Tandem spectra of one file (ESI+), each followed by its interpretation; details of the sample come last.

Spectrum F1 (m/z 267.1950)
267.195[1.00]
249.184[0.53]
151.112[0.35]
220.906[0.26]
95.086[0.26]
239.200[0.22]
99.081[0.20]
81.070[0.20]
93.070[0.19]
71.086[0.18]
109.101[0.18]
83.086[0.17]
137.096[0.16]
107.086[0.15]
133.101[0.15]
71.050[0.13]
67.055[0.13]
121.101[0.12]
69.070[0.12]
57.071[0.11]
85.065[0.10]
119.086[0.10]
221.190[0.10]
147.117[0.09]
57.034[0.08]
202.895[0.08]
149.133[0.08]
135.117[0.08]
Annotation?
Ion formula C16H27O3+; adduct and structure open. It comes off at 5.5 min.
Peak formulas, by exact mass: 57.034 C3H5O+; 57.071 C4H9+; 67.055 C5H7+; 69.070 C5H9+ (loss of C11H18O3); 71.050 C4H7O+ (loss of C12H20O2); 71.086 C5H11+ (loss of C11H16O3); 81.070 C6H9+ (loss of C10H18O3); 83.086 C6H11+ (loss of C10H16O3); 85.065 C5H9O+ (loss of C11H18O2); 93.070 C7H9+ (loss of C9H18O3); 95.086 C7H11+ (loss of C9H16O3); 99.081 C6H11O+ (loss of C10H16O2); 107.086 C8H11+ (loss of C8H16O3); 109.101 C8H13+ (loss of C8H14O3); 119.086 C9H11+ (loss of C7H16O3); 121.101 C9H13+ (loss of C7H14O3); 133.101 C10H13+ (loss of C6H14O3); 135.117 C10H15+ (loss of C6H12O3); 137.096 C9H13O+ (loss of C7H14O2); 147.117 C11H15+ (loss of C5H12O3); 149.133 C11H17+ (loss of C5H10O3); 151.112 C10H15O+ (loss of C6H12O2); 221.190 C15H25O+ (loss of CH2O2); 239.200 C15H27O2+ (loss of CO); 249.184 C16H25O2+ (loss of H2O); 267.195 precursor

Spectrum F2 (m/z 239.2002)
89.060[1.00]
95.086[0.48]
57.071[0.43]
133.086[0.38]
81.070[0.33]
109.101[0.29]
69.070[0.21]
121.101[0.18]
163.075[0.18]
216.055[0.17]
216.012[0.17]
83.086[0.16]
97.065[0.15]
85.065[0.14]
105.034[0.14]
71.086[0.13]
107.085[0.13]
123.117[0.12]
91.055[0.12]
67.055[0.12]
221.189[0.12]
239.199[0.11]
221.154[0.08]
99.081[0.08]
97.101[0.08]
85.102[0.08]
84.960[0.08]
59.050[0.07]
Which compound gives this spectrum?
C15H27O2+; most likely C15H26O2 as [M+H]+. No structure assigned. It comes off at 5.5 min.
Peak formulas, by exact mass: 57.071 C4H9+ (loss of C11H18O2); 59.050 C3H7O+ (loss of C12H20O); 67.055 C5H7+ (loss of C10H20O2); 69.070 C5H9+ (loss of C10H18O2); 71.086 C5H11+ (loss of C10H16O2); 81.070 C6H9+ (loss of C9H18O2); 83.086 C6H11+ (loss of C9H16O2); 85.065 C5H9O+ (loss of C10H18O); 85.102 C6H13+ (loss of C9H14O2); 91.055 C7H7+ (loss of C8H20O2); 95.086 C7H11+ (loss of C8H16O2); 97.065 C6H9O+ (loss of C9H18O); 97.101 C7H13+ (loss of C8H14O2); 99.081 C6H11O+ (loss of C9H16O); 107.085 C8H11+ (loss of C7H16O2); 109.101 C8H13+ (loss of C7H14O2); 121.101 C9H13+ (loss of C6H14O2); 123.117 C9H15+ (loss of C6H12O2); 221.189 C15H25O+ (loss of H2O); 239.199 precursor

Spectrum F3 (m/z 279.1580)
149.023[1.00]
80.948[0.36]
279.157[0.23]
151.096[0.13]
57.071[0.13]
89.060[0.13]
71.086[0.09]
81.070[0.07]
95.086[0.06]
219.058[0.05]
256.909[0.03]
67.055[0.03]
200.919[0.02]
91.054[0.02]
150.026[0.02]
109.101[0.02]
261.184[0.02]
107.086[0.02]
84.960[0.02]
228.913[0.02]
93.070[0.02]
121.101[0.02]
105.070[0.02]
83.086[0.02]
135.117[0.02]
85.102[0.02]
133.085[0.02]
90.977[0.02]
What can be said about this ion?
C16H23O4+; most likely C16H22O4 as [M+H]+. No structure assigned. Class: Benzene and substituted derivatives. It comes off at 5.6 min.
Peak formulas, by exact mass: 57.071 C4H9+; 71.086 C5H11+; 81.070 C6H9+ (loss of C10H14O4); 95.086 C7H11+ (loss of C9H12O4); 149.023 C8H5O3+ (loss of C8H18O); 151.096 C6H15O4+ (loss of C10H8); 279.157 precursor
Chance of each structure for C16H22O4 [M+H]+: Dibutyl phthalate, CCCCOC(=O)c1ccccc1C(=O)OCCCC 13%; Diisobutyl phthalate, CC(C)COC(=O)c1ccccc1C(=O)OCC(C)C 5%; O=C1CCC2(CC1)OOC1(O2)C2CC3CC(C2)CC1C3 4%; MEHP, CCCCC(CC)COC(=O)c1ccccc1C(=O)O 3%; something else 75%

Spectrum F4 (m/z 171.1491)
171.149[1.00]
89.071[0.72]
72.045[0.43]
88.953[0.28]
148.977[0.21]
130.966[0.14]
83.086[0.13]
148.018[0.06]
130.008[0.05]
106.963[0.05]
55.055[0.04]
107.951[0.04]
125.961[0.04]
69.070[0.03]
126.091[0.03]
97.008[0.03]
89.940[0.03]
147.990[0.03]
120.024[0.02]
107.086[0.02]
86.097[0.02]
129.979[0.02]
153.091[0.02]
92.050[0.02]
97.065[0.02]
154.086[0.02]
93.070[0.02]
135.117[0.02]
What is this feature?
Ion formula C9H19N2O+; adduct and structure open. It comes off at 5.6 min.
Peak formulas, by exact mass: 55.055 C4H7+ (loss of C5H12N2O); 69.070 C5H9+ (loss of C4H10N2O); 72.045 C3H6NO+ (loss of C6H13N); 83.086 C6H11+ (loss of C3H8N2O); 89.071 C3H9N2O+ (loss of C6H10); 126.091 C7H12NO+ (loss of C2H7N); 171.149 precursor
Chance of each structure for C9H18N2O [M+H]+: 3-Cyclohexyl-1,1-dimethylurea, CN(C)C(=O)NC1CCCCC1 37%; something else 63%

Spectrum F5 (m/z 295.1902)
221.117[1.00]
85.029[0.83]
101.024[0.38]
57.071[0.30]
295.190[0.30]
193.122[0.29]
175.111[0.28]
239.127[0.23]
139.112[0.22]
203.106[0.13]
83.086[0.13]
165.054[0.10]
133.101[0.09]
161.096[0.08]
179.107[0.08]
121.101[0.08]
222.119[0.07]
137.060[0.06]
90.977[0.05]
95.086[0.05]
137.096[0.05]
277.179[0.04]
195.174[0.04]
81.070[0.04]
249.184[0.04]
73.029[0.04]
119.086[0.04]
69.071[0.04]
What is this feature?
C17H27O4+; most likely C17H26O4 as [M+H]+. No structure assigned. It comes off at 5.6 min.
Peak formulas, by exact mass: 57.071 C4H9+; 81.070 C6H9+; 83.086 C6H11+; 85.029 C4H5O2+; 95.086 C7H11+; 101.024 C4H5O3+ (loss of C13H22O); 121.101 C9H13+ (loss of C8H14O4); 133.101 C10H13+ (loss of C7H14O4); 137.060 C8H9O2+ (loss of C9H18O2); 137.096 C9H13O+ (loss of C8H14O3); 139.112 C9H15O+ (loss of C8H12O3); 161.096 C11H13O+ (loss of C6H14O3); 165.054 C9H9O3+ (loss of C8H18O); 175.111 C12H15O+ (loss of C5H12O3); 179.107 C11H15O2+ (loss of C6H12O2); 193.122 C12H17O2+ (loss of C5H10O2); 195.174 C13H23O+ (loss of C4H4O3); 221.117 C13H17O3+ (loss of C4H10O); 239.127 C13H19O4+ (loss of C4H8); 249.184 C16H25O2+ (loss of CH2O2); 277.179 C17H25O3+ (loss of H2O); 295.190 precursor

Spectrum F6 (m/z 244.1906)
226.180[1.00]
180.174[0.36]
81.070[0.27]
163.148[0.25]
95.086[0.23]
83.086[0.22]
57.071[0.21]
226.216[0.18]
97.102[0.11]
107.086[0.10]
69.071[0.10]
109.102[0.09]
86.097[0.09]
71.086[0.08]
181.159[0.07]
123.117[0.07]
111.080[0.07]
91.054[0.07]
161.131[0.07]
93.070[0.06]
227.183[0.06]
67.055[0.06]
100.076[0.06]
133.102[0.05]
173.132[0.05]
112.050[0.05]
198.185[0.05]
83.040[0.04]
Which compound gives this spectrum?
C13H26NO3+; most likely C13H25NO3 as [M+H]+. No structure assigned. It comes off at 5.7 min.
Peak formulas, by exact mass: 57.071 C4H9+ (loss of C9H17NO3); 67.055 C5H7+ (loss of C8H19NO3); 69.071 C5H9+ (loss of C8H17NO3); 71.086 C5H11+ (loss of C8H15NO3); 81.070 C6H9+ (loss of C7H17NO3); 83.086 C6H11+ (loss of C7H15NO3); 86.097 C5H12N+ (loss of C8H14O3); 91.054 C7H7+ (loss of C6H19NO3); 93.070 C7H9+ (loss of C6H17NO3); 95.086 C7H11+ (loss of C6H15NO3); 97.102 C7H13+ (loss of C6H13NO3); 100.076 C5H10NO+ (loss of C8H16O2); 107.086 C8H11+ (loss of C5H15NO3); 109.102 C8H13+ (loss of C5H13NO3); 111.080 C7H11O+ (loss of C6H15NO2); 123.117 C9H15+ (loss of C4H11NO3); 133.102 C10H13+ (loss of C3H13NO3); 163.148 C12H19+ (loss of CH7NO3); 173.132 C13H17+ (loss of H9NO3); 180.174 C12H22N+ (loss of CH2O2 + H2O); 181.159 C12H21O+ (loss of CH5NO2); 198.185 C12H24NO+ (loss of CH2O2); 226.180 C13H24NO2+ (loss of H2O)
Chance of each structure for C13H25NO3 [M+H]+: 13-amino-13-oxotridecanoic acid, NC(=O)CCCCCCCCCCCC(=O)O (in silico) 21%; something else 79%

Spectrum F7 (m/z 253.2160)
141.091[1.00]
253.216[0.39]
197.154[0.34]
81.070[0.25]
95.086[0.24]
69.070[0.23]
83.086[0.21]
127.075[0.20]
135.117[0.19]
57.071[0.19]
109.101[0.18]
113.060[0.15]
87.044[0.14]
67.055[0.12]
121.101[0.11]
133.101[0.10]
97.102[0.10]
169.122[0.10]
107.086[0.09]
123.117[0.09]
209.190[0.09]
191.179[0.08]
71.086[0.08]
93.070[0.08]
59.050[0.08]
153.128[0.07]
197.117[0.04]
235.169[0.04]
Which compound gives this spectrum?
Ion formula C16H29O2+; adduct and structure open. It comes off at 5.7 min.
Peak formulas, by exact mass: 57.071 C4H9+ (loss of C12H20O2); 59.050 C3H7O+ (loss of C13H22O); 67.055 C5H7+ (loss of C11H22O2); 69.070 C5H9+ (loss of C11H20O2); 71.086 C5H11+ (loss of C11H18O2); 81.070 C6H9+ (loss of C10H20O2); 83.086 C6H11+ (loss of C10H18O2); 87.044 C4H7O2+ (loss of C12H22); 93.070 C7H9+ (loss of C9H20O2); 95.086 C7H11+ (loss of C9H18O2); 97.102 C7H13+ (loss of C9H16O2); 107.086 C8H11+ (loss of C8H18O2); 109.101 C8H13+ (loss of C8H16O2); 113.060 C6H9O2+ (loss of C10H20); 121.101 C9H13+ (loss of C7H16O2); 123.117 C9H15+ (loss of C7H14O2); 127.075 C7H11O2+ (loss of C9H18); 133.101 C10H13+ (loss of C6H16O2); 135.117 C10H15+ (loss of C6H14O2); 141.091 C8H13O2+ (loss of C8H16); 153.128 C10H17O+ (loss of C6H12O); 169.122 C10H17O2+ (loss of C6H12); 191.179 C14H23+ (loss of C2H6O2); 197.154 C12H21O2+ (loss of C4H8); 209.190 C14H25O+ (loss of C2H4O); 253.216 precursor

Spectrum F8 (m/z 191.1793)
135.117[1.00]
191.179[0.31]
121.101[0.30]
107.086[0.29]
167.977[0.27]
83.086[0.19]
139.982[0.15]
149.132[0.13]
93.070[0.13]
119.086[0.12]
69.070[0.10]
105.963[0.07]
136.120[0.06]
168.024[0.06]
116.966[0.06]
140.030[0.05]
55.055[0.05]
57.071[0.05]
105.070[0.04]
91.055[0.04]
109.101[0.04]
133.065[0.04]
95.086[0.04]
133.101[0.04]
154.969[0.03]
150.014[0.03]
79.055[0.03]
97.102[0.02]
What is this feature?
Ion formula C14H23+; adduct and structure open. Possibly formed in the source. It comes off at 5.7 min.
Peak formulas, by exact mass: 55.055 C4H7+ (loss of C10H16); 57.071 C4H9+ (loss of C10H14); 69.070 C5H9+ (loss of C9H14); 83.086 C6H11+ (loss of C8H12); 91.055 C7H7+ (loss of C7H16); 93.070 C7H9+ (loss of C7H14); 105.070 C8H9+ (loss of C6H14); 107.086 C8H11+ (loss of C6H12); 109.101 C8H13+ (loss of C6H10); 119.086 C9H11+ (loss of C5H12); 121.101 C9H13+ (loss of C5H10); 135.117 C10H15+ (loss of C4H8); 149.132 C11H17+ (loss of C3H6); 191.179 precursor

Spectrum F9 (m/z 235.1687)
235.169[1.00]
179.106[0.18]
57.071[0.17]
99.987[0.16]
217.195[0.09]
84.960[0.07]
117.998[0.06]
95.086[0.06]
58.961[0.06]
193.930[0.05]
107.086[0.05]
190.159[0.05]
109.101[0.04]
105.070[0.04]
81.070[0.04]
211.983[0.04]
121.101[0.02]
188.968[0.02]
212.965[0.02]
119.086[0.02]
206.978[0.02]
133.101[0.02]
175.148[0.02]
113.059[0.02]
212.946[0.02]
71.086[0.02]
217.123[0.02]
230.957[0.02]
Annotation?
C15H23O2+; most likely C15H22O2 as [M+H]+. No structure assigned. It comes off at 5.7 min.
Peak formulas, by exact mass: 57.071 C4H9+ (loss of C11H14O2); 71.086 C5H11+ (loss of C10H12O2); 81.070 C6H9+ (loss of C9H14O2); 95.086 C7H11+ (loss of C8H12O2); 105.070 C8H9+ (loss of C7H14O2); 107.086 C8H11+ (loss of C7H12O2); 109.101 C8H13+ (loss of C7H10O2); 113.059 C6H9O2+ (loss of C9H14); 119.086 C9H11+ (loss of C6H12O2); 121.101 C9H13+ (loss of C6H10O2); 133.101 C10H13+ (loss of C5H10O2); 175.148 C13H19+ (loss of C2H4O2); 179.106 C11H15O2+ (loss of C4H8); 235.169 precursor

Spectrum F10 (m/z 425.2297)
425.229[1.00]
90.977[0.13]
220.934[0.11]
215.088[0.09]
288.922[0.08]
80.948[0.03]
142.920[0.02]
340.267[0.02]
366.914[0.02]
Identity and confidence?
Not annotated. It comes off at 5.8 min.

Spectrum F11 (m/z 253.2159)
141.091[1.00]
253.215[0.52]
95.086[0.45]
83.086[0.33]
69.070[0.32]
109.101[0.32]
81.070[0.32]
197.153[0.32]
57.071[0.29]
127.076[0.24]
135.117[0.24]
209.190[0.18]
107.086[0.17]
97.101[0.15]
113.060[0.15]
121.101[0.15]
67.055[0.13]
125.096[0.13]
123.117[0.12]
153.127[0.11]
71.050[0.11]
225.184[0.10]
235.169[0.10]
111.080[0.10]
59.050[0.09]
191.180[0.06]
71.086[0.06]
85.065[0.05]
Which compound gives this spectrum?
No annotation. It comes off at 5.8 min.

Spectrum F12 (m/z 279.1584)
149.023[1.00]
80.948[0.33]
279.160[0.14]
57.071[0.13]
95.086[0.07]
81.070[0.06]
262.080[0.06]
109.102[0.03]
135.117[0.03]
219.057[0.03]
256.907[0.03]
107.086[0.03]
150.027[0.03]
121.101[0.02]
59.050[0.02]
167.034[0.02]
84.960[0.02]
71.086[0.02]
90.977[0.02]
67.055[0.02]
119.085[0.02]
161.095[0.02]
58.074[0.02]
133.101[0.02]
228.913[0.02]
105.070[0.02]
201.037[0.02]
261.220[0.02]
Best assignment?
C16H23O4+; most likely C16H22O4 as [M+H]+. No structure assigned. Class: Benzene and substituted derivatives. It comes off at 5.9 min.
Peak formulas, by exact mass: 57.071 C4H9+; 81.070 C6H9+ (loss of C10H14O4); 95.086 C7H11+ (loss of C9H12O4); 149.023 C8H5O3+ (loss of C8H18O); 279.160 precursor
Chance of each structure for C16H22O4 [M+H]+: Dibutyl phthalate, CCCCOC(=O)c1ccccc1C(=O)OCCCC 13%; Diisobutyl phthalate, CC(C)COC(=O)c1ccccc1C(=O)OCC(C)C 5%; O=C1CCC2(CC1)OOC1(O2)C2CC3CC(C2)CC1C3 4%; MEHP, CCCCC(CC)COC(=O)c1ccccc1C(=O)O 3%; something else 75%

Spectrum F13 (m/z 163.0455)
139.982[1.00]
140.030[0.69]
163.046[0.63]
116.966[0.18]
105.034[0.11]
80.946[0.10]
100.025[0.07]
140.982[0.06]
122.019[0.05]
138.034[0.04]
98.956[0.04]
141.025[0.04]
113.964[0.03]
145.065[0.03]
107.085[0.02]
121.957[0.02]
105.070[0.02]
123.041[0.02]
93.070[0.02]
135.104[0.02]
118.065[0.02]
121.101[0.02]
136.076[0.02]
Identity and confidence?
Unassigned. It comes off at 6.0 min.

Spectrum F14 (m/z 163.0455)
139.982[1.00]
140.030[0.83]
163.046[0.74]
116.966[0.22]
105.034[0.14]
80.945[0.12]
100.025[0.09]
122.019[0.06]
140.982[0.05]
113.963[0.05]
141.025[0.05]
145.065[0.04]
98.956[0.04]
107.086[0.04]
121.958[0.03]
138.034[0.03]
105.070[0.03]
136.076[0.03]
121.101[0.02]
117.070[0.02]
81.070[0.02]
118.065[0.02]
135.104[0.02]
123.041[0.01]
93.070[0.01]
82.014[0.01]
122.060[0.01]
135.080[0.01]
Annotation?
Unassigned. It comes off at 6.2 min.

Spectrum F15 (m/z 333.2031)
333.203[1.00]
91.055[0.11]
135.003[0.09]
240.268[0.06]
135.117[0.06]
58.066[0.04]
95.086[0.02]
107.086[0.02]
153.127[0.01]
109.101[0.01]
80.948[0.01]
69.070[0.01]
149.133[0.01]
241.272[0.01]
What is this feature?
Ion formula C18H30NaO4+; adduct and structure open. Another ion of the same compound would help confirm this. It comes off at 6.4 min.
Peak formulas, by exact mass: 69.070 C5H9+; 91.055 C7H7+; 95.086 C7H11+; 107.086 C8H11+; 109.101 C8H13+; 135.117 C10H15+ (loss of C8H15NaO4); 149.133 C11H17+ (loss of C7H13NaO4); 153.127 C10H17O+ (loss of C8H13NaO3); 333.203 precursor

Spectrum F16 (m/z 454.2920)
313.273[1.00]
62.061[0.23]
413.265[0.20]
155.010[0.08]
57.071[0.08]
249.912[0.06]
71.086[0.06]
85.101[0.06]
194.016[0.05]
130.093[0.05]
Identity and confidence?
Fragments are those of a lysophosphatidylethanolamine. Mass fits LPE 16:0, C21H44NO7P, as [M+H]+. The spectrum gives chain length, not branching or attachment site. It comes off at 6.4 min.
Peak formulas, by exact mass: 57.071 C4H9+; 62.061 C2H8NO+; 71.086 C5H11+; 85.101 C6H13+; 155.010 C3H8O5P+; 313.273 C19H37O3+ (loss of C2H8NO4P); 413.265 C19H42O7P+ (loss of C2H3N)

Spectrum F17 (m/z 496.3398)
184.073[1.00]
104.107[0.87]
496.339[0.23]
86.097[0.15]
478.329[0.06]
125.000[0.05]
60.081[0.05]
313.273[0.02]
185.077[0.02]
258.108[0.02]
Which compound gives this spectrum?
[M+H]+ of LPC 16:0, C24H50NO7P (rule-based lipid annotation). It comes off at 6.4 min.
Peak formulas, by exact mass: 60.081 C3H10N+; 86.097 C5H12N+; 104.107 C5H14NO+; 125.000 C2H6O4P+; 184.073 C5H15NO4P+; 478.329 C24H49NO6P+ (loss of H2O); 496.339 precursor

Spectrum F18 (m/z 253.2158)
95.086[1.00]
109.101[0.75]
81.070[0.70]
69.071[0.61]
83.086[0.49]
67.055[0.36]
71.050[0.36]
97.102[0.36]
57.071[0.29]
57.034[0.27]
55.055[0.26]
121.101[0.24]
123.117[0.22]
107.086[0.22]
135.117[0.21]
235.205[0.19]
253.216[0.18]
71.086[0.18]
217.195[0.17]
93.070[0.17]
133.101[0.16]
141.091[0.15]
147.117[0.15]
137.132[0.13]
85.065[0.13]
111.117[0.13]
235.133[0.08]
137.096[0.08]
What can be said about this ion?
Ion formula C16H29O2+; adduct and structure open. It comes off at 6.5 min.
Peak formulas, by exact mass: 55.055 C4H7+ (loss of C12H22O2); 57.034 C3H5O+ (loss of C13H24O); 57.071 C4H9+ (loss of C12H20O2); 67.055 C5H7+ (loss of C11H22O2); 69.071 C5H9+ (loss of C11H20O2); 71.050 C4H7O+ (loss of C12H22O); 71.086 C5H11+ (loss of C11H18O2); 81.070 C6H9+ (loss of C10H20O2); 83.086 C6H11+ (loss of C10H18O2); 85.065 C5H9O+ (loss of C11H20O); 93.070 C7H9+ (loss of C9H20O2); 95.086 C7H11+ (loss of C9H18O2); 97.102 C7H13+ (loss of C9H16O2); 107.086 C8H11+ (loss of C8H18O2); 109.101 C8H13+ (loss of C8H16O2); 111.117 C8H15+ (loss of C8H14O2); 121.101 C9H13+ (loss of C7H16O2); 123.117 C9H15+ (loss of C7H14O2); 133.101 C10H13+ (loss of C6H16O2); 135.117 C10H15+ (loss of C6H14O2); 137.096 C9H13O+ (loss of C7H16O); 137.132 C10H17+ (loss of C6H12O2); 141.091 C8H13O2+ (loss of C8H16); 217.195 C16H25+ (loss of 2 H2O); 253.216 precursor

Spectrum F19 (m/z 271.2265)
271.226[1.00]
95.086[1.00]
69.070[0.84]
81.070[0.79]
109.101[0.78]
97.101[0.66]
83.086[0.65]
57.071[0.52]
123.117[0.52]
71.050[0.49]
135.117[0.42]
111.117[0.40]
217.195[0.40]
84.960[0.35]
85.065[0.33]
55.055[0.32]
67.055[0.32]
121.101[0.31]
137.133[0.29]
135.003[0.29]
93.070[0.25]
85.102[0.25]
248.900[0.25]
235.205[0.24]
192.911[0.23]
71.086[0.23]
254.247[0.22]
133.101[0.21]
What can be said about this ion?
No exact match. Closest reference: 8-hydroxy-8-(3-octyloxiran-2-yl)octanoic acid, CCCCCCCCC1OC1C(O)CCCCCCC(=O)O ([M+H-H2O]+ 297.2424), shifted by -26.0157 (-C2H2). Ion formula C16H31O3+. The link is tentative. It comes off at 6.5 min.
Peak formulas, by exact mass: 55.055 C4H7+; 57.071 C4H9+; 67.055 C5H7+; 69.070 C5H9+; 71.050 C4H7O+; 71.086 C5H11+; 81.070 C6H9+ (loss of C10H22O3); 83.086 C6H11+ (loss of C10H20O3); 85.065 C5H9O+ (loss of C11H22O2); 85.102 C6H13+ (loss of C10H18O3); 93.070 C7H9+ (loss of C9H22O3); 95.086 C7H11+ (loss of C9H20O3); 97.101 C7H13+ (loss of C9H18O3); 109.101 C8H13+ (loss of C8H18O3); 111.117 C8H15+ (loss of C8H16O3); 121.101 C9H13+ (loss of C7H18O3); 123.117 C9H15+ (loss of C7H16O3); 133.101 C10H13+ (loss of C6H18O3); 135.117 C10H15+ (loss of C6H16O3); 137.133 C10H17+ (loss of C6H14O3); 217.195 C16H25+ (loss of 3 H2O); 235.205 C16H27O+ (loss of 2 H2O); 271.226 precursor

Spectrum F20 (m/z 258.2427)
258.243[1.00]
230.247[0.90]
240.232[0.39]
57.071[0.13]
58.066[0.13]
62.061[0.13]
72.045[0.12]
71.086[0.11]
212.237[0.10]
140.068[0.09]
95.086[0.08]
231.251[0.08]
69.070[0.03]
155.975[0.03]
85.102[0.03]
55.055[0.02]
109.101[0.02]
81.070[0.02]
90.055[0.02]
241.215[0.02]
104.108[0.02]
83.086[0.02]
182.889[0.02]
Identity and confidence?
C15H32NO2+; most likely C15H31NO2 as [M+H]+. No structure assigned. It comes off at 6.5 min.
Peak formulas, by exact mass: 57.071 C4H9+; 58.066 C3H8N+; 62.061 C2H8NO+ (loss of C13H24O); 71.086 C5H11+ (loss of C10H21NO2); 72.045 C3H6NO+ (loss of C12H26O); 95.086 C7H11+ (loss of C8H21NO2); 212.237 C14H30N+ (loss of CH2O2); 230.247 C14H32NO+ (loss of CO); 240.232 C15H30NO+ (loss of H2O); 258.243 precursor
Chance of each structure for C15H31NO2 [M+H]+: CCCCCCCCCCCCN(C=O)CCO (in silico) 20%; something else 80%

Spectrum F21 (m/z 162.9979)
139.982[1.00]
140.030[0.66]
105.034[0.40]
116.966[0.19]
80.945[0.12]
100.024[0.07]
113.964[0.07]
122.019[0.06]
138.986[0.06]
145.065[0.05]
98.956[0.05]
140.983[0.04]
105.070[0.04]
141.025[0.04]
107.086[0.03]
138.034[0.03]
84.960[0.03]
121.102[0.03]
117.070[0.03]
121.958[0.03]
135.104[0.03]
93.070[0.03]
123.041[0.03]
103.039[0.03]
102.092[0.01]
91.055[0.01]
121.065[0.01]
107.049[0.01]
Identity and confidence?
No confident match or formula. It comes off at 6.5 min.

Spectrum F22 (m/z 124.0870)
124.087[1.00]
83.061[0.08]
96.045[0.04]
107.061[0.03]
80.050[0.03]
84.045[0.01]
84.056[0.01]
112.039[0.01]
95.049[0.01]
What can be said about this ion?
Ion formula C6H10N3+; adduct and structure open. It comes off at 6.6 min.
Peak formulas, by exact mass: 80.050 C5H6N+ (loss of CH4N2); 83.061 C4H7N2+ (loss of C2H3N); 84.056 C3H6N3+ (loss of C3H4); 107.061 C6H7N2+ (loss of NH3); 124.087 precursor

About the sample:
Mass spectrometer: Q Exactive
Method: C18 positive ESI Q Exactive Plus
Run type: standard
Study: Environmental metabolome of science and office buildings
Keywords: built environment
